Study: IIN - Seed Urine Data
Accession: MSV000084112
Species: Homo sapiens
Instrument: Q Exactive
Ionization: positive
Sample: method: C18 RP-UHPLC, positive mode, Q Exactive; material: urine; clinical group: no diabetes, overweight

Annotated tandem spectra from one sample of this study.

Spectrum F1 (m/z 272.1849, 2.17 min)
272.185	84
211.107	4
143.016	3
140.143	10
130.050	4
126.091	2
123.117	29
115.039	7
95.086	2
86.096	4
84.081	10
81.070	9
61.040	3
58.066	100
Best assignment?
Likely formula C14H25NO4 ([M+H]+, ion C14H26NO4+). Class: Fatty Acyls.
Chance of each structure for C14H25NO4 [M+H]+: COC(=O)CCC(=O)OC1CC(C)(C)NC(C)(C)C1: 25%; CC1(C)CC(OC(=O)CCCC(=O)O)CC(C)(C)N1: 23%; CC(CC(=O)OC1CC(C)(C)NC(C)(C)C1)C(=O)O: 4%; something else: 48%
Fragment ions: 272.185 precursor; 140.143 C9H18N+; 123.117 C9H15+; 115.039 C5H7O3+; 86.096 C5H12N+; 84.081 C5H10N+; 81.070 C6H9+; 58.066 C3H8N+

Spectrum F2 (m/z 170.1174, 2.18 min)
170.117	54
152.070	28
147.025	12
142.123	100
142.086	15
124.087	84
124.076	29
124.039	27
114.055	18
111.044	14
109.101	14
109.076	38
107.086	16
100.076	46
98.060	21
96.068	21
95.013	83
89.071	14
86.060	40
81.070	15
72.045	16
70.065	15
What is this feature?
Ion formula C9H16NO2+; adduct and structure open.
Fragment ions: 170.117 precursor; 142.123 C8H16NO+ (loss of CO); 142.086 C7H12NO2+ (loss of C2H4); 124.076 C7H10NO+ (loss of C2H6O); 114.055 C5H8NO2+ (loss of C4H8); 111.044 C6H7O2+ (loss of C3H9N); 109.101 C8H13+ (loss of CH3NO2); 107.086 C8H11+ (loss of CH5NO2); 100.076 C5H10NO+ (loss of C4H6O); 98.060 C5H8NO+ (loss of C4H8O); 86.060 C4H8NO+ (loss of C5H8O); 81.070 C6H9+ (loss of C3H7NO2); 72.045 C3H6NO+ (loss of C6H10O); 70.065 C4H8N+

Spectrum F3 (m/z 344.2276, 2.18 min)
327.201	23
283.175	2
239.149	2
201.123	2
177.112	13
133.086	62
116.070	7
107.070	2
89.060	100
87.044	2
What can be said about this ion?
heptaethylene glycol, OCCOCCOCCOCCOCCOCCOCCO; C14H30O8, [M+NH4]+. No standard was run. Class: Organooxygen compounds.
Chance of each structure for C14H30O8 [M+NH4]+: heptaethylene glycol, OCCOCCOCCOCCOCCOCCOCCO: 96%; something else: 4%
Fragment ions: 327.201 C14H31O8+ (loss of NH3); 177.112 C8H17O4+ (piece *CCOCCOCCOCCO); 133.086 C6H13O3+ (piece *CCOCCOCCO); 89.060 C4H9O2+ (piece *CCOCCO)

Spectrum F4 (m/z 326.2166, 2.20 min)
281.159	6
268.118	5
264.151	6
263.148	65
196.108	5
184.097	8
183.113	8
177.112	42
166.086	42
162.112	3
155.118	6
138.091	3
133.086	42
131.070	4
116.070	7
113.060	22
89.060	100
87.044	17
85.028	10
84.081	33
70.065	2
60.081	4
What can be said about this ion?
Ion formula C14H32NO7+; adduct and structure open. This ion alone may not settle the call.
Fragment ions: 281.159 C12H25O7+ (loss of C2H7N); 263.148 C12H23O6+ (loss of C2H9NO); 177.112 C8H17O4+; 166.086 C9H12NO2+; 133.086 C6H13O3+; 131.070 C6H11O3+; 116.070 C5H10NO2+; 113.060 C6H9O2+; 89.060 C4H9O2+; 87.044 C4H7O2+; 85.028 C4H5O2+; 84.081 C5H10N+

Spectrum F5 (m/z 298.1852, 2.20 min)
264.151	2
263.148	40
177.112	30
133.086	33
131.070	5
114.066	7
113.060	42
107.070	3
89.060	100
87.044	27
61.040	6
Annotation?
Likely formula C12H24O7 ([M+NH4]+, ion C12H28NO7+).
Chance of each structure for C12H24O7 [M+NH4]+: O=CCOCCOCCOCCOCCOCCO: 15%; 1,4,7,10,13,16-hexaoxacyclooctadecan-2-ol, OC1COCCOCCOCCOCCOCCO1: 8%; 1,4,7,10,13-pentaoxacycloheptadecane-15,16-diol, OC1COCCOCCOCCOCCOCC1O: 7%; O=C(CCCO)OCCOCCOCCOCCO (in silico): 6%; something else: 64%
Fragment ions: 263.148 C12H23O6+ (loss of H2O + NH3); 177.112 C8H17O4+; 133.086 C6H13O3+; 131.070 C6H11O3+; 113.060 C6H9O2+; 89.060 C4H9O2+; 87.044 C4H7O2+

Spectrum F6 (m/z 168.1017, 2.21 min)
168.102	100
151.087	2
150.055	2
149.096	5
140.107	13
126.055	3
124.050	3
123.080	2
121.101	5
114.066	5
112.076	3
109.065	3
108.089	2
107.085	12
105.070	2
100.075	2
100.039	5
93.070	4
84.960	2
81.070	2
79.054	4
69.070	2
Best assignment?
Ion formula C9H14NO2+; adduct and structure open.
Chance of each structure for C9H13NO2 [M+H]+: Ethinamate, C#CC1(OC(N)=O)CCCCC1: 34%; Azaspirodecanedione, O=C1CC2(CCCC2)CC(=O)N1: 11%; something else: 55%
Fragment ions: 168.102 precursor; 140.107 C8H14NO+ (loss of CO); 126.055 C6H8NO2+ (loss of C3H6); 123.080 C8H11O+ (loss of CH3NO); 112.076 C6H10NO+ (loss of C3H4O); 109.065 C7H9O+ (loss of C2H5NO); 107.085 C8H11+ (loss of CH3NO2); 105.070 C8H9+ (loss of CH5NO2); 100.075 C5H10NO+ (loss of C4H4O); 100.039 C4H6NO2+ (loss of C5H8); 93.070 C7H9+ (loss of C2H5NO2); 81.070 C6H9+ (loss of C3H5NO2); 79.054 C6H7+ (loss of C3H7NO2); 69.070 C5H9+ (loss of C4H5NO2)

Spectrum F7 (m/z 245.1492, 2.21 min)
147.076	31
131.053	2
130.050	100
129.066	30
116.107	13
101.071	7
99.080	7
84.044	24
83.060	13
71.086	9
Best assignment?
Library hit: CCCCCC(=O)NC(CCC(N)=O)C(=O)O; C11H20N2O4; [M+H]+.
Fragment ions: 147.076 C5H11N2O3+ (piece *NC(CCC(N)=O)C(=O)O); 130.050 C5H8NO3+ (piece *C(CCC(N)=O)C(=O)O); 129.066 C5H9N2O2+; 116.107 C6H14NO+ (piece *NC(=O)CCCCC); 101.071 C4H9N2O+; 99.080 C6H11O+ (piece *C(=O)CCCCC); 84.044 C4H6NO+; 83.060 C4H7N2+; 71.086 C5H11+ (piece *CCCCC)

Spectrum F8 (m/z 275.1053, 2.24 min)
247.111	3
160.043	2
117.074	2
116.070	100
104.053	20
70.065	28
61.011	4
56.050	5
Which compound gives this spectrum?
Likely formula C11H18N2O4S ([M+H]+, ion C11H19N2O4S+). Class: Carboxylic acids and derivatives.
Chance of each structure for C11H18N2O4S [M+H]+: CSCCC(NC=O)C(=O)N1CCCC1C(=O)O (in silico): 23%; something else: 77%
Fragment ions: 116.070 C5H10NO2+; 104.053 C4H10NS+; 70.065 C4H8N+; 56.050 C3H6N+

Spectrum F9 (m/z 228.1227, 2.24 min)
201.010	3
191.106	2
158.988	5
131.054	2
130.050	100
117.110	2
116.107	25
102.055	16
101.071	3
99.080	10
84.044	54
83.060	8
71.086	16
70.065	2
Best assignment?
Ion formula C11H18NO4+; adduct and structure open. Class: Carboxylic acids and derivatives.
Fragment ions: 130.050 C5H8NO3+ (loss of C6H10O); 116.107 C6H14NO+; 102.055 C4H8NO2+; 99.080 C6H11O+; 84.044 C4H6NO+; 71.086 C5H11+

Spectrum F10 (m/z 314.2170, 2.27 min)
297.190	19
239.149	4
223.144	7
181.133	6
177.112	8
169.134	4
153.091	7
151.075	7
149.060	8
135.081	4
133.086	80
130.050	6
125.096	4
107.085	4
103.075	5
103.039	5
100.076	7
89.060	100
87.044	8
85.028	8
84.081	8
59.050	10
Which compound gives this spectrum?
Likely formula C13H28O7 ([M+NH4]+, ion C13H32NO7+). Class: Organooxygen compounds.
Chance of each structure for C13H28O7 [M+NH4]+: hexaethylene glycol monomethyl ether, COCCOCCOCCOCCOCCOCCO: 30%; OCCCOCCOCCOCCOCCOCCO: 25%; CC(O)COCCOCCOCCOCCOCCO: 7%; something else: 38%
Fragment ions: 297.190 C13H29O7+ (loss of NH3); 153.091 C9H13O2+; 151.075 C9H11O2+; 149.060 C9H9O2+; 133.086 C6H13O3+; 107.085 C8H11+; 103.075 C5H11O2+; 103.039 C4H7O3+; 89.060 C4H9O2+; 87.044 C4H7O2+; 85.028 C4H5O2+; 59.050 C3H7O+

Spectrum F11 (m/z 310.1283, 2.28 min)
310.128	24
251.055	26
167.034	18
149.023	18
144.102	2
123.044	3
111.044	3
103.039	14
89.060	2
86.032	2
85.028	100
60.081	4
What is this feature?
Ion formula C15H20NO6+; adduct and structure open.
Fragment ions: 310.128 precursor; 251.055 C12H11O6+ (loss of C3H9N); 167.034 C8H7O4+; 149.023 C8H5O3+; 103.039 C4H7O3+; 85.028 C4H5O2+

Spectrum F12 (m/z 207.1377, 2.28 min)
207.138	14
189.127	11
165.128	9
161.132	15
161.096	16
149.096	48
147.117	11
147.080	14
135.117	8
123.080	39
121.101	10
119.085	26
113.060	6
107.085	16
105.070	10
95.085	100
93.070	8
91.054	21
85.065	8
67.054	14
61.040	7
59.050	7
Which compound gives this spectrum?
Ion formula C13H19O2+; adduct and structure open.
Fragment ions: 207.138 precursor; 189.127 C13H17O+ (loss of H2O); 165.128 C11H17O+ (loss of C2H2O); 161.132 C12H17+ (loss of CH2O2); 161.096 C11H13O+ (loss of C2H6O); 149.096 C10H13O+ (loss of C3H6O); 147.117 C11H15+ (loss of C2H4O2); 147.080 C10H11O+ (loss of C3H8O); 135.117 C10H15+ (loss of C3H4O2); 123.080 C8H11O+ (loss of C5H8O); 121.101 C9H13+ (loss of C4H6O2); 119.085 C9H11+ (loss of C4H8O2); 113.060 C6H9O2+ (loss of C7H10); 107.085 C8H11+; 105.070 C8H9+; 95.085 C7H11+; 93.070 C7H9+; 91.054 C7H7+; 85.065 C5H9O+; 67.054 C5H7+; 59.050 C3H7O+

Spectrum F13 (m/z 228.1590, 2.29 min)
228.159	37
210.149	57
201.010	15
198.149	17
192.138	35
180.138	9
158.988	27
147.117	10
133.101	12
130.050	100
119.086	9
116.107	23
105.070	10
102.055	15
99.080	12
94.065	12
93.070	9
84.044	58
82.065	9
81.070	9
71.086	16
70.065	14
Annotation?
Ion formula C12H22NO3+; adduct and structure open.
Fragment ions: 228.159 precursor; 210.149 C12H20NO2+ (loss of H2O); 198.149 C11H20NO2+ (loss of CH2O); 192.138 C12H18NO+ (loss of 2 H2O); 180.138 C11H18NO+ (loss of CH4O2); 147.117 C11H15+ (loss of CH7NO3); 133.101 C10H13+ (loss of C2H9NO3); 130.050 C5H8NO3+ (loss of C7H14); 119.086 C9H11+; 116.107 C6H14NO+; 105.070 C8H9+; 102.055 C4H8NO2+; 99.080 C6H11O+; 94.065 C6H8N+; 93.070 C7H9+; 84.044 C4H6NO+; 82.065 C5H8N+; 81.070 C6H9+; 71.086 C5H11+; 70.065 C4H8N+

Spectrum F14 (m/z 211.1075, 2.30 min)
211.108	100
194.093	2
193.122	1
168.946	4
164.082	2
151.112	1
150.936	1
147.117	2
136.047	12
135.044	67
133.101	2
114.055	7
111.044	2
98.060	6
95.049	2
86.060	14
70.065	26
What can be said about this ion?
Likely formula C10H14N2O3 ([M+H]+, ion C10H15N2O3+).
Chance of each structure for C10H14N2O3 [M+H]+: Cyclic-Pro-hyp, O=C1C2CC(O)CN2C(=O)C2CCCN12: 35%; something else: 65%
Fragment ions: 211.108 precursor; 135.044 C8H7O2+ (loss of C2H8N2O); 114.055 C5H8NO2+ (loss of C5H7NO); 98.060 C5H8NO+; 86.060 C4H8NO+; 70.065 C4H8N+

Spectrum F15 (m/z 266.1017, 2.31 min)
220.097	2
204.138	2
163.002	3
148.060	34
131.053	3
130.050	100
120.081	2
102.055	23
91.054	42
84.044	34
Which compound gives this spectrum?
Level 2: N-Phenylacetylglutamic acid | C13H15NO5 | [M+H]+ | O=C(O)CCC(NC(=O)Cc1ccccc1)C(=O)O A positional isomer or stereoisomer could give the same spectrum. Class: Carboxylic acids and derivatives.
Fragment ions: 220.097 C12H14NO3+ (loss of CH2O2); 148.060 C5H10NO4+ (piece *NC(CCC(=O)O)C(=O)O); 130.050 C5H8NO3+; 102.055 C4H8NO2+; 91.054 C7H7+ benzyl/tropylium; 84.044 C4H6NO+

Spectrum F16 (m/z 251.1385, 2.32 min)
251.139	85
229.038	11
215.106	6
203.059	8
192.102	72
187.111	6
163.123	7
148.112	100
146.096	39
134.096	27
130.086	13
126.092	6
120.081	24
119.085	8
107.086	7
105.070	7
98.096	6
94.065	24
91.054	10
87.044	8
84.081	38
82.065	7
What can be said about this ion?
Ion formula C13H19N2O3+; adduct and structure open.
Fragment ions: 251.139 precursor; 192.102 C11H14NO2+ (loss of C2H5NO); 163.123 C10H15N2+ (loss of C3H4O3); 148.112 C10H14N+; 146.096 C10H12N+; 134.096 C9H12N+; 130.086 C6H12NO2+; 126.092 C7H12NO+; 120.081 C8H10N+; 119.085 C9H11+; 107.086 C8H11+; 105.070 C8H9+; 98.096 C6H12N+; 94.065 C6H8N+; 91.054 C7H7+; 87.044 C4H7O2+; 84.081 C5H10N+; 82.065 C5H8N+

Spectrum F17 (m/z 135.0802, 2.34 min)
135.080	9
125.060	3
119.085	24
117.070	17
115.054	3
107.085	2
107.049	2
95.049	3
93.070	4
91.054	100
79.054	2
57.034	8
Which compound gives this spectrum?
Ion formula C9H11O+; adduct and structure open.
Fragment ions: 135.080 precursor; 117.070 C9H9+ (loss of H2O); 91.054 C7H7+ (loss of C2H4O); 57.034 C3H5O+ (loss of C6H6)

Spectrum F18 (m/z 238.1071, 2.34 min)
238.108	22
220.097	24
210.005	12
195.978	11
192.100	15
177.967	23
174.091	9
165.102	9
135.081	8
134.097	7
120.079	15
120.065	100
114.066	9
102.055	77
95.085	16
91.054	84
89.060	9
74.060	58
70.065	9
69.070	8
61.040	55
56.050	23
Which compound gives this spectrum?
C12H15NO4, [M+H]+: CC(O)C(NC(=O)Cc1ccccc1)C(=O)O or an isomer (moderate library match).
Fragment ions: 238.108 precursor; 220.097 C12H14NO3+ (loss of H2O); 174.091 C11H12NO+ (loss of CH2O2 + H2O); 120.065 C4H10NO3+; 102.055 C4H8NO2+; 91.054 C7H7+; 74.060 C3H8NO+; 56.050 C3H6N+

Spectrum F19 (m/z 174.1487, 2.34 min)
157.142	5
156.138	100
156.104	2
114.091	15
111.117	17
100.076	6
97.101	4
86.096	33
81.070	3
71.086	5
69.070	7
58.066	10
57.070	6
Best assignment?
Ion formula C9H20NO2+; adduct and structure open.
Fragment ions: 156.138 C9H18NO+ (loss of H2O); 114.091 C6H12NO+ (loss of C3H8O); 111.117 C8H15+ (loss of CH5NO2); 100.076 C5H10NO+ (loss of C4H10O); 97.101 C7H13+ (loss of C2H7NO2); 86.096 C5H12N+ (loss of C4H8O2); 71.086 C5H11+; 69.070 C5H9+; 58.066 C3H8N+; 57.070 C4H9+

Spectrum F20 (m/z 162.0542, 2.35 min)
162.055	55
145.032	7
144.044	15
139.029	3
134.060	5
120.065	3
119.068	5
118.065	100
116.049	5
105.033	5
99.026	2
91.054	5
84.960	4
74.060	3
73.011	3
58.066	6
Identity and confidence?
Ion formula C9H8NO2+; adduct and structure open.
Fragment ions: 162.055 precursor; 144.044 C9H6NO+ (loss of H2O); 134.060 C8H8NO+ (loss of CO); 118.065 C8H8N+ (loss of CO2); 116.049 C8H6N+ (loss of CH2O2); 105.033 C7H5O+ (loss of C2H3NO); 91.054 C7H7+ (loss of C2HNO2)

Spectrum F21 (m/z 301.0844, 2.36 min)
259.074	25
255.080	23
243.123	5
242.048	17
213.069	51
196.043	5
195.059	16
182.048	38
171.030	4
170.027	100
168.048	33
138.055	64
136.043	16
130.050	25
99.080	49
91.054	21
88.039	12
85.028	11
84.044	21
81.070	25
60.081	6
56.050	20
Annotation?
Likely formula C12H16N2O5S ([M+H]+, ion C12H17N2O5S+). Class: Carboxylic acids and derivatives.
Fragment ions: 259.074 C10H15N2O4S+ (loss of C2H2O); 255.080 C11H15N2O3S+ (loss of CH2O2); 242.048 C10H12NO4S+ (loss of C2H5NO); 213.069 C9H13N2O2S+ (loss of C3H4O3); 196.043 C9H10NO2S+; 195.059 C9H11N2OS+; 182.048 C5H12NO4S+; 170.027 C7H8NO2S+; 168.048 C8H10NOS+; 138.055 C7H8NO2+; 136.043 C4H10NO2S+; 130.050 C5H8NO3+; 99.080 C6H11O+; 91.054 C7H7+; 88.039 C3H6NO2+; 85.028 C4H5O2+; 84.044 C4H6NO+; 81.070 C6H9+; 60.081 C3H10N+; 56.050 C3H6N+

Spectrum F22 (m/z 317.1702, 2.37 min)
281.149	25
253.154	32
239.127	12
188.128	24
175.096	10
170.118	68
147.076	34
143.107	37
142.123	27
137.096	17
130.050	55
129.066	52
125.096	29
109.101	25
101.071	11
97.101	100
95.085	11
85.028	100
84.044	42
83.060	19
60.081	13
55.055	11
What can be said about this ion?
Likely formula C14H24N2O6 ([M+H]+, ion C14H25N2O6+).
Fragment ions: 281.149 C14H21N2O4+ (loss of 2 H2O); 253.154 C13H21N2O3+ (loss of CH2O2 + H2O); 239.127 C13H19O4+ (loss of CH6N2O2); 188.128 C9H18NO3+; 175.096 C8H15O4+; 170.118 C9H16NO2+; 147.076 C5H11N2O3+; 143.107 C8H15O2+; 142.123 C8H16NO+; 137.096 C9H13O+; 130.050 C5H8NO3+; 129.066 C5H9N2O2+; 125.096 C8H13O+; 109.101 C8H13+; 101.071 C4H9N2O+; 97.101 C7H13+; 95.085 C7H11+; 85.028 C4H5O2+; 84.044 C4H6NO+; 83.060 C4H7N2+; 60.081 C3H10N+; 55.055 C4H7+

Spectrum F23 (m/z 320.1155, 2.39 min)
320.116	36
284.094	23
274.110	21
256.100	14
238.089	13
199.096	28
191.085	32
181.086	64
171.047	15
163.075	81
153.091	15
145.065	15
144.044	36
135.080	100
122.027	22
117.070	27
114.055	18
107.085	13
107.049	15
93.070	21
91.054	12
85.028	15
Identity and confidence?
Likely formula C13H21NO6S ([M+H]+, ion C13H22NO6S+). Class: Carboxylic acids and derivatives.
Fragment ions: 320.116 precursor; 284.094 C13H18NO4S+ (loss of 2 H2O); 274.110 C12H20NO4S+ (loss of CH2O2); 256.100 C12H18NO3S+ (loss of CH2O2 + H2O); 238.089 C12H16NO2S+ (loss of CH6O4); 199.096 C10H15O4+; 181.086 C10H13O3+; 171.047 C8H11O2S+; 163.075 C10H11O2+; 153.091 C9H13O2+; 145.065 C10H9O+; 144.044 C9H6NO+; 135.080 C9H11O+; 122.027 C3H8NO2S+; 117.070 C9H9+; 114.055 C5H8NO2+; 107.085 C8H11+; 107.049 C7H7O+; 93.070 C7H9+; 91.054 C7H7+; 85.028 C4H5O2+

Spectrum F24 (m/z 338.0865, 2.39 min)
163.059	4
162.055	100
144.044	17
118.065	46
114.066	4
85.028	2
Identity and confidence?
Likely formula C15H15NO8 ([M+H]+, ion C15H16NO8+).
Fragment ions: 162.055 C9H8NO2+; 144.044 C9H6NO+; 118.065 C8H8N+

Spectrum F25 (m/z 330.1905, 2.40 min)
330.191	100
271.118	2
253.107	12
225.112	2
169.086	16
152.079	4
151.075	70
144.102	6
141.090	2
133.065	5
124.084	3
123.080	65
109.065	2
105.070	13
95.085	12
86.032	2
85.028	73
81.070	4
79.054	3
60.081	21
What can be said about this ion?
acylcarnitine; CAR 9:2;O2; C16H27NO6; [M+H]+.
Fragment ions: 330.191 precursor; 253.107 C13H17O5+ (loss of C3H11NO); 169.086 C9H13O3+; 151.075 C9H11O2+; 144.102 C7H14NO2+; 133.065 C9H9O+; 123.080 C8H11O+; 105.070 C8H9+; 95.085 C7H11+; 85.028 C4H5O2+; 81.070 C6H9+; 60.081 C3H10N+
